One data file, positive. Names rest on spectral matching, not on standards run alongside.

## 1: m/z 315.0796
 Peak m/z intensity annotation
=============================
  124.036        10
  132.064        20
  135.002        16
  154.011        33 C4H5NNaO4+ (loss of C6H11NO4)
  156.027        11 C4H7NNaO4+ (loss of C6H9NO4)
  160.060        13
  182.042       229 C6H9NNaO4+ (loss of C4H7NO4)
  183.046        17
  211.069        13
  239.063        40 C8H12N2NaO5+ (loss of C2H4O3)
  257.074       153 C8H14N2NaO6+ (loss of C2H2O2)
  258.076        11
  315.079       999 C10H16N2NaO8+ precursor
Annotation: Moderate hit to EDTA, O=C(O)CN(CCN(CC(=O)O)CC(=O)O)CC(=O)O; C10H16N2O8 as [M+Na]+. The formula is firmer than the structure. Compound class: Carboxylic acids and derivatives. Observed at 0.3 min.

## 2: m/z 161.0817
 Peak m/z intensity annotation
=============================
   89.038       999
   90.044       118
  116.050        57
  117.057       300
  120.081        56
  131.060        73
  132.070        56
  144.055       112 C8H6N3+ (loss of NH3)
  145.062       254 C8H7N3+•
  161.082       261 C8H9N4+ precursor
Annotation: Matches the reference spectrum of hydralazine. Formula C8H8N4, ion [M+H]+, structure NNc1nncc2ccccc12. Isomers are not excluded. (Diazanaphthalenes). Observed at 0.5 min.

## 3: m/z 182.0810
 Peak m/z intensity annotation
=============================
   65.040        41
   77.038        41 C6H5+ phenyl
   91.054       999 C7H7+ benzyl/tropylium
   92.058        83
   95.049       431 C6H7O+ from *c1ccc(O)cc1
  107.049       183 C7H7O+ hydroxybenzyl
  109.066        56 C7H9O+ from *Cc1ccc(O)cc1
  118.064        86 C8H8N+ (loss of CH2O2 + H2O)
  119.049       586 C8H7O+ (loss of CH5NO2)
  120.053        47
  123.044       497 C7H7O2+ (loss of C2H5NO)
  124.047        52
  136.075       571 C8H10NO+ tyrosine immonium
  137.079        82
  147.044        94 C9H7O2+ (loss of H2O + NH3)
Annotation: [M+H]+, C9H11NO3, C(N)(Cc1ccc(O)cc1)C(=O)O, Tyrosine [level 2]. Class: Organic acids and derivatives / Carboxylic acids and derivatives. Observed at 0.3 min.

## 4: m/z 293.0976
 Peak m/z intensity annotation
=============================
   74.060        43 C3H8NO+
   86.060       120 C4H8NO+
   88.039        64 C3H6NO2+
  102.055        60 C4H8NO2+ (loss of C6H9NO6)
  114.055       228 C5H8NO2+ (loss of C5H9NO6)
  132.065       999 C5H10NO3+ (loss of C5H7NO5)
  133.068        52
  160.060       481 C6H10NO4+ from *CCN(CC(=O)O)CC(=O)O
Annotation: [M+H]+, C10H16N2O8, O=C(O)CN(CCN(CC(=O)O)CC(=O)O)CC(=O)O, EDTA [level 2]. Observed at 0.2 min.

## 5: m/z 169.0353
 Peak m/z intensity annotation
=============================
   69.008       109 C2HN2O+ (loss of C3H4N2O2)
   70.040       145
   84.960        45
   95.059        60
   96.019       689 C3H2N3O+ (loss of C2H3NO2)
   96.069        97
   98.034       225 C3H4N3O+ (loss of C2HNO2)
  109.002        91 C4HN2O2+ (loss of CH4N2O)
  124.013       183 C4H2N3O2+ (loss of CH3NO)
  124.087       148
  126.029       490 C4H4N3O2+ (loss of HNCO)
  127.032        74
  141.040       999 C4H5N4O2+ (loss of CO)
  142.043       101
  151.025       122 C5H3N4O2+ (loss of H2O)
  152.008       825
  153.012       101
  169.035       589 C5H5N4O3+ precursor
Annotation: [M+H]+ of C5H4N4O3. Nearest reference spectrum Uric acid, O=c1[nH]c(=O)c2[nH]c(=O)[nH]c2[nH]1; the fit is partial, so an isomer is as likely. Belongs to Imidazopyrimidines. Observed at 0.3 min.

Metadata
Species: Homo sapiens
MS platform: maXis
Sample metadata: clinical group: AIDS; method: C18 reverse phase, positive ESI, Bruker maXis Impact HD; material: blood plasma; extract: ethanol-water (9:1)
Dataset: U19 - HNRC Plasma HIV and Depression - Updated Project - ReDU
